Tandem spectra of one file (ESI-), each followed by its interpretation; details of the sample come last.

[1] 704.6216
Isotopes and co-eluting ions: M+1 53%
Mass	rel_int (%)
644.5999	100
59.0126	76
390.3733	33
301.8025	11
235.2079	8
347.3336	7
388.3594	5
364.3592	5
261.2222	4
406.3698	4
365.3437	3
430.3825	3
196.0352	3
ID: Ion formula C44H82NO5-; adduct and structure open. Class: Sphingolipids. (p = 1.00). RT 449 s. Energy setting: 40.
Peaks:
  364.3592 = C24H46NO-
  390.3733 = C26H48NO-
  644.5999 = C42H78NO3- (C2H4O2 lost)

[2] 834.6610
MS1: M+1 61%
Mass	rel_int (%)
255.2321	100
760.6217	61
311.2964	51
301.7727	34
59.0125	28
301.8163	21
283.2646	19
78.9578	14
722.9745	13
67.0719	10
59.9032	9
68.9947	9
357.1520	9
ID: [M+CH3COO]- of PC O-36:0, C44H90NO7P. (p = 0.94). RT 452 s. Energy setting: 40.
Peaks:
  255.2321 = C16H31O2-
  283.2646 = C18H35O2-
  760.6217 = C43H87NO7P- (C3H6O2 lost)

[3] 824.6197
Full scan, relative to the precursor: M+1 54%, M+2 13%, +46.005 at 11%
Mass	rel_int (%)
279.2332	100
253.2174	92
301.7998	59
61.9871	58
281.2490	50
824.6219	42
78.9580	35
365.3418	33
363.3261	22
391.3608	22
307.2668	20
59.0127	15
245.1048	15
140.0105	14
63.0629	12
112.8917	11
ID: Fragments are those of a phosphatidylethanolamine. Mass fits PE 42:3, C47H88NO8P, as [M-H]-. RT 452 s. Energy setting: 40.
Peaks:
  78.9580 = O3P-
  140.0105 = C6H4O4-•
  245.1048 = C14H15NO3-•
  253.2174 = C16H29O2-
  279.2332 = C18H31O2-
  281.2490 = C18H33O2-
  363.3261 = C24H43O2-
  365.3418 = C24H45O2-
  824.6219 = precursor

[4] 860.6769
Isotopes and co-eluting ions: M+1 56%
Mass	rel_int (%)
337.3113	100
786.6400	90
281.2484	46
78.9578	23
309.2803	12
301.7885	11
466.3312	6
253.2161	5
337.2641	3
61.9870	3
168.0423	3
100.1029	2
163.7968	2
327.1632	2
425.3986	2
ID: Likely formula C46H92NO7P ([M+CH3COO]-, ion C48H95NO9P-). Class: Glycerophospholipids. (p = 0.98). RT 458 s. Energy setting: 40.
Peaks:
  281.2484 = C18H33O2-
  309.2803 = C20H37O2-
  337.3113 = C22H41O2-

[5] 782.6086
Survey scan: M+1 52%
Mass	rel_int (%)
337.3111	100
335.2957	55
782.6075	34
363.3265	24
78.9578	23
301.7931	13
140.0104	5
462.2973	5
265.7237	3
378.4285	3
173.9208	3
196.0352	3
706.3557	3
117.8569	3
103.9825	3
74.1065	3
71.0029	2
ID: Likely formula C45H86NO7P ([M-H]-, ion C45H85NO7P-). Class: Glycerophospholipids. (p = 0.98). RT 465 s. Energy setting: 40.
Peaks:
  335.2957 = C22H39O2-
  337.3111 = C22H41O2-
  363.3265 = C24H43O2-
  462.2973 = C23H45NO6P-
  782.6075 = precursor

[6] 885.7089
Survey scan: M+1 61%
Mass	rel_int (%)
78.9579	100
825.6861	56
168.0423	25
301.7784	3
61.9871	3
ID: Lipid: SM 44:2;O2 (C49H97N2O6P, [M+HCOO]-). RT 467 s. Energy setting: 40.
Peaks:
  168.0423 = C4H11NO4P-
  825.6861 = C48H94N2O6P- (C2H4O2 lost)

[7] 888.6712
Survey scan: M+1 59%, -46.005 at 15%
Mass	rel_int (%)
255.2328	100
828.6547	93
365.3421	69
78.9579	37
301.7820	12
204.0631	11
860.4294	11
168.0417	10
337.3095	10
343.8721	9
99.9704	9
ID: Ion formula C49H95NO10P-; adduct and structure open. Class: Glycerophospholipids. (p = 0.99). RT 467 s. Energy setting: 40.
Peaks:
  168.0417 = C8H8O4-•
  204.0631 = C4H15NO6P-
  255.2328 = C16H31O2-
  365.3421 = C24H45O2-

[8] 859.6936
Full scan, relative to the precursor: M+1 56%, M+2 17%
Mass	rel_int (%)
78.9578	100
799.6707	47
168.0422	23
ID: sphingomyelin; SM 42:1;O2; C47H95N2O6P; [M+HCOO]-. RT 468 s. Energy setting: 40.
Peaks:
  168.0422 = C4H11NO4P-
  799.6707 = C46H92N2O6P- (C2H4O2 lost)

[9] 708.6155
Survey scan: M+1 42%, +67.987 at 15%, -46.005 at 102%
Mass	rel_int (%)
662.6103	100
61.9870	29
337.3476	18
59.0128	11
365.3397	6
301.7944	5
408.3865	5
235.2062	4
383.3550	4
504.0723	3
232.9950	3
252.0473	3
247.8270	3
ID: Ion formula C43H82NO6-; adduct and structure open. Class: Fatty Acyls. (p = 0.97). RT 468 s. Energy setting: 40.
Peaks:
  235.2062 = C16H27O-
  337.3476 = C23H45O-
  662.6103 = C42H80NO4- (CH2O2 lost)

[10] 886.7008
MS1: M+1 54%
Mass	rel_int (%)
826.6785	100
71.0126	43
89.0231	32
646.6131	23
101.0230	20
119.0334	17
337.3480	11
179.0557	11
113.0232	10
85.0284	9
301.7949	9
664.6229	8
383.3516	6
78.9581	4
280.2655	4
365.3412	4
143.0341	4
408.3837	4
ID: Ion formula C50H96NO11-; adduct and structure open. Class: Sphingolipids. (p = 0.99). RT 471 s. Energy setting: 40.
Peaks:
  179.0557 = C6H11O6-
  337.3480 = C23H45O-
  383.3516 = C24H47O3-
  646.6131 = C42H80NO3-
  664.6229 = C42H82NO4-
  826.6785 = C48H92NO9- (C2H4O2 lost)

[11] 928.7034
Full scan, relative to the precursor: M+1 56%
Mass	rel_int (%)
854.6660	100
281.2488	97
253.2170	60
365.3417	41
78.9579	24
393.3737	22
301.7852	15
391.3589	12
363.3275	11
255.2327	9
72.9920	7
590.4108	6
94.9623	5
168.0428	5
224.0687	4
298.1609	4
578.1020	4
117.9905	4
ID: Level 3: PC 42:2 | C50H96NO8P | [M+CH3COO]-. RT 471 s. Energy setting: 40.
Peaks:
  168.0428 = C4H11NO4P-
  224.0687 = C7H15NO5P-
  253.2170 = C16H29O2-
  255.2327 = C16H31O2-
  281.2488 = C18H33O2-
  363.3275 = C24H43O2-
  365.3417 = C24H45O2-
  391.3589 = C26H47O2-
  393.3737 = C26H49O2-
  854.6660 = C49H93NO8P- (C3H6O2 lost)

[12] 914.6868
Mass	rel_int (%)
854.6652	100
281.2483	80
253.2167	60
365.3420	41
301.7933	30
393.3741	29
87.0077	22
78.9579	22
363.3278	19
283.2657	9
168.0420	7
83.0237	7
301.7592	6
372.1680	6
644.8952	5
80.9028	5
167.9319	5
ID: Fragments are those of a phosphatidylcholine. Mass fits PC 42:2, C50H96NO8P, as [M+HCOO]-. RT 472 s. Energy setting: 40.
Peaks:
  168.0420 = C4H11NO4P-
  253.2167 = C16H29O2-
  281.2483 = C18H33O2-
  365.3420 = C24H45O2-
  393.3741 = C26H49O2-
  854.6652 = C49H93NO8P- (C2H4O2 lost)

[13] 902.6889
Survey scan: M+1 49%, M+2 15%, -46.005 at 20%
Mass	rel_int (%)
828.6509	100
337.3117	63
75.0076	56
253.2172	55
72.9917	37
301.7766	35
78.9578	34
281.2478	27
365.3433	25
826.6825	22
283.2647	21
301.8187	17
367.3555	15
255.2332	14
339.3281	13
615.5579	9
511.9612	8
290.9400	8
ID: Level 3: PC 40:1 | C48H94NO8P | [M+CH3COO]-. Only the total of carbons and double bonds is known. RT 472 s. Energy setting: 40.
Peaks:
  253.2172 = C16H29O2-
  255.2332 = C16H31O2-
  281.2478 = C18H33O2-
  283.2647 = C18H35O2-
  337.3117 = C22H41O2-
  615.5579 = C37H75O6-

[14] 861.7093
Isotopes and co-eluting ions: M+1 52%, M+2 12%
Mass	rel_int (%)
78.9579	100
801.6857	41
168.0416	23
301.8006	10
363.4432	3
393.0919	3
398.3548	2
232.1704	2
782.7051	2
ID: Lipid: SM 42:0;O2 (C47H97N2O6P, [M+HCOO]-). RT 480 s. Energy setting: 40.
Peaks:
  801.6857 = C46H94N2O6P- (C2H4O2 lost)

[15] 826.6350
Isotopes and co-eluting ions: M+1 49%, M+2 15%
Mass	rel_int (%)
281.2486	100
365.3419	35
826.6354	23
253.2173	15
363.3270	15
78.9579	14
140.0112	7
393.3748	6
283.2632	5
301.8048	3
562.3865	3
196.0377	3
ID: Head-group and chain ions give phosphatidylethanolamine: PE 18:1_24:1, C47H90NO8P, [M-H]-. RT 481 s. Energy setting: 40.
Peaks:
  140.0112 = C2H7NO4P-
  253.2173 = C16H29O2-
  281.2486 = C18H33O2-
  283.2632 = C18H35O2-
  363.3270 = C24H43O2-
  365.3419 = C24H45O2-
  826.6354 = precursor

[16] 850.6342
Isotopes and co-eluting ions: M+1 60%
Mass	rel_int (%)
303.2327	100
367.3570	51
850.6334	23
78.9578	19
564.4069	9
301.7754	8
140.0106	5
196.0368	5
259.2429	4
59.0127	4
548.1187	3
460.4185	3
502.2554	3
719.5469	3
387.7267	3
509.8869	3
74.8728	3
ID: Fragments are those of a phosphatidylethanolamine. Mass fits PE 20:4_24:0, C49H90NO8P, as [M-H]-. RT 481 s. Energy setting: 40.
Peaks:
  259.2429 = C19H31-
  303.2327 = C20H31O2-
  367.3570 = C24H47O2-
  850.6334 = precursor

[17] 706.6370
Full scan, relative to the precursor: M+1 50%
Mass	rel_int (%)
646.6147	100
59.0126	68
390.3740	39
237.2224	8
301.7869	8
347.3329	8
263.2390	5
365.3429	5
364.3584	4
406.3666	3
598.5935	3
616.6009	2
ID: Ion formula C44H84NO5-; adduct and structure open. Class: Sphingolipids. (p = 1.00). RT 482 s. Energy setting: 40.
Peaks:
  237.2224 = C16H29O-
  364.3584 = C24H46NO-
  365.3429 = C24H45O2-
  390.3740 = C26H48NO-
  646.6147 = C42H80NO3- (C2H4O2 lost)

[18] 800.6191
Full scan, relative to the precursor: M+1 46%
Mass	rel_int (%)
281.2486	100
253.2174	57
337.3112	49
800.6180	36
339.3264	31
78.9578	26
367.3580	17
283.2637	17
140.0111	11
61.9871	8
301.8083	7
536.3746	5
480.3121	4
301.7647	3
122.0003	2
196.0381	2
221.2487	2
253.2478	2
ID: phosphatidylethanolamine; PE 40:1; C45H88NO8P; [M-H]-. RT 482 s. Energy setting: 40.
Peaks:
  140.0111 = C2H7NO4P-
  253.2174 = C16H29O2-
  281.2486 = C18H33O2-
  283.2637 = C18H35O2-
  337.3112 = C22H41O2-
  339.3264 = C22H43O2-
  367.3580 = C24H47O2-
  800.6180 = precursor

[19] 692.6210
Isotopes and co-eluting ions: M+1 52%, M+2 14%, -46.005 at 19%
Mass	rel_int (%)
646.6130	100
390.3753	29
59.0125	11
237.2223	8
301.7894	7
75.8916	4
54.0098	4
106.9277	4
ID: Ion formula C43H82NO5-; adduct and structure open. (p = 1.00). RT 482 s. Energy setting: 40.
Peaks:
  237.2223 = C16H29O-
  646.6130 = C42H80NO3- (CH2O2 lost)

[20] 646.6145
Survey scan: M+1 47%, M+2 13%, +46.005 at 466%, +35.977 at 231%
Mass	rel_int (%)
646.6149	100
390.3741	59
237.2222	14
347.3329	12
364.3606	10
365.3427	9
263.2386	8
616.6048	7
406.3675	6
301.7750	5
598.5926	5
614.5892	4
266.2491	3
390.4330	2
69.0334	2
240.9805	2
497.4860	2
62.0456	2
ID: Ion formula C42H80NO3-; adduct and structure open. Class: Sphingolipids. (p = 1.00) Co-elutes with scan 17, which gives this ion as a fragment: possibly formed in the source. RT 483 s. Energy setting: 40.
Peaks:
  237.2222 = C16H29O-
  263.2386 = C18H31O-
  266.2491 = C17H32NO-
  365.3427 = C24H45O2-
  390.3741 = C26H48NO-
  406.3675 = C26H48NO2-
  598.5926 = C41H76NO- (CH4O2 lost)
  614.5892 = C41H76NO2- (CH4O lost)
  616.6048 = C41H78NO2- (CH2O lost)
  646.6149 = precursor

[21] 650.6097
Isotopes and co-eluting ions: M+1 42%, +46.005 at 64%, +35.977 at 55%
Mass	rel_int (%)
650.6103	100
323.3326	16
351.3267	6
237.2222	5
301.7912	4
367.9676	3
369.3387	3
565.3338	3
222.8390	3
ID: Likely formula C41H81NO4 ([M-H]-, ion C41H80NO4-). (p = 0.94). RT 483 s. Energy setting: 40.
Peaks:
  237.2222 = C16H29O-
  323.3326 = C22H43O-
  351.3267 = C23H43O2-
  650.6103 = precursor

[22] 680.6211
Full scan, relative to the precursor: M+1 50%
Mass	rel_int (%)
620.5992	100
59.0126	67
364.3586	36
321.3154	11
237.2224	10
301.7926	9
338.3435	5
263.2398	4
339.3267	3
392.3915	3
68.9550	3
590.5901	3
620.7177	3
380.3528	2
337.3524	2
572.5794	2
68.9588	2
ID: Ion formula C42H82NO5-; adduct and structure open. Class: Sphingolipids. (p = 1.00). RT 484 s. Energy setting: 40.
Peaks:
  237.2224 = C16H29O-
  321.3154 = C22H41O-
  338.3435 = C22H44NO-
  364.3586 = C24H46NO-
  620.5992 = C40H78NO3- (C2H4O2 lost)

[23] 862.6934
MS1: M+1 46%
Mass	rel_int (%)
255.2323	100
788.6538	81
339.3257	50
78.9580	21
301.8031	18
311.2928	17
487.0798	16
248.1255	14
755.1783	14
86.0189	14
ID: Likely formula C46H94NO7P ([M+CH3COO]-, ion C48H97NO9P-). Class: Glycerophospholipids. (p = 0.95). RT 492 s. Energy setting: 40.
Peaks:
  78.9580 = O3P-
  255.2323 = C16H31O2-
  339.3257 = C22H43O2-
  788.6538 = C45H91NO7P- (C3H6O2 lost)

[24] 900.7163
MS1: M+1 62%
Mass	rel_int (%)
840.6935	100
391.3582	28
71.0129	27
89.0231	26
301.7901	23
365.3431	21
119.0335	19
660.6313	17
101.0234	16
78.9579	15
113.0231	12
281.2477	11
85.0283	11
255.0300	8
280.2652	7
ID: Likely formula C49H95NO9 ([M+CH3COO]-, ion C51H98NO11-). (p = 0.98). RT 493 s. Energy setting: 40.
Peaks:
  71.0129 = C3H3O2-
  101.0234 = C4H5O3-
  280.2652 = C18H34NO-
  281.2477 = C18H33O2-
  365.3431 = C24H45O2-
  391.3582 = C26H47O2-
  660.6313 = C43H82NO3-
  840.6935 = C49H94NO9- (C2H4O2 lost)

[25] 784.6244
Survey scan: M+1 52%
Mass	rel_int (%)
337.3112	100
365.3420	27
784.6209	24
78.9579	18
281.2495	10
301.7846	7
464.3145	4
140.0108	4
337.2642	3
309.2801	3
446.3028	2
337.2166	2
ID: Likely formula C45H88NO7P ([M-H]-, ion C45H87NO7P-). Class: Glycerophospholipids. (p = 0.98). RT 498 s. Energy setting: 40.
Peaks:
  140.0108 = C2H7NO4P-
  337.3112 = C22H41O2-
  365.3420 = C24H45O2-
  464.3145 = C23H47NO6P-
  784.6209 = precursor

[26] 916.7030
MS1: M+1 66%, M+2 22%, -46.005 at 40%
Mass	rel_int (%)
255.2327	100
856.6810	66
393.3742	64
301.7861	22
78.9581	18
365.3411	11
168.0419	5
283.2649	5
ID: Fragments are those of a phosphatidylcholine. Mass fits PC 16:0_26:1, C50H98NO8P, as [M+HCOO]-. RT 501 s. Energy setting: 40.
Peaks:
  78.9581 = O3P-
  255.2327 = C16H31O2-
  283.2649 = C18H35O2-
  393.3742 = C26H49O2-
  856.6810 = C49H95NO8P- (C2H4O2 lost)

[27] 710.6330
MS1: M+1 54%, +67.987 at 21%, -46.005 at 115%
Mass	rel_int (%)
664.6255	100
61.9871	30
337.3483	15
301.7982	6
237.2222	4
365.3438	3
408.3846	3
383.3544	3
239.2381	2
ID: Ion formula C43H84NO6-; adduct and structure open. (p = 0.97). RT 501 s. Energy setting: 40.
Peaks:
  664.6255 = C42H82NO4- (CH2O2 lost)

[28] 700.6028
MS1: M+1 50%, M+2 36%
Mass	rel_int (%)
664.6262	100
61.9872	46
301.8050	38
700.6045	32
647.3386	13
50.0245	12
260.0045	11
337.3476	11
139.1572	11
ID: Ion formula C42H83ClNO4-; adduct and structure open. This ion alone may not settle the call. (p = 0.93). RT 503 s. Energy setting: 40.
Peaks:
  337.3476 = C23H45O-
  664.6262 = C42H82NO4- (HCl lost)
  700.6045 = precursor

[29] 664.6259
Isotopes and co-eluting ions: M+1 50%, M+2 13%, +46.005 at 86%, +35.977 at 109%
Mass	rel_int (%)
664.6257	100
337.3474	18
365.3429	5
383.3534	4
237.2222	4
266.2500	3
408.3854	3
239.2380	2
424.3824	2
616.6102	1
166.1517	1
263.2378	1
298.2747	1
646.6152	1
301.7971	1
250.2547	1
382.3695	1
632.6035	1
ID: Ion formula C42H82NO4-; adduct and structure open. (p = 1.00). RT 503 s. Energy setting: 40.
Peaks:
  237.2222 = C16H29O-
  239.2380 = C16H31O-
  250.2547 = C17H32N-
  263.2378 = C18H31O-
  298.2747 = C18H36NO2-
  337.3474 = C23H45O-
  365.3429 = C24H45O2-
  382.3695 = C24H48NO2-
  383.3534 = C24H47O3-
  408.3854 = C26H50NO2-
  646.6152 = C42H80NO3- (H2O lost)
  664.6257 = precursor

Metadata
Source: Homo sapiens; Rickettsia parkeri
MS platform: Thermo Q Exactive HF hybrid Orbitrap
Preparation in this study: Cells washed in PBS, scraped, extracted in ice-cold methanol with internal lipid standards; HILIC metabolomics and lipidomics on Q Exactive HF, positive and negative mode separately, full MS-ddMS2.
Material: A549 cells
Strain: A549
Treatment: Rickettsia parkeri infection
Time: 4 days
Study: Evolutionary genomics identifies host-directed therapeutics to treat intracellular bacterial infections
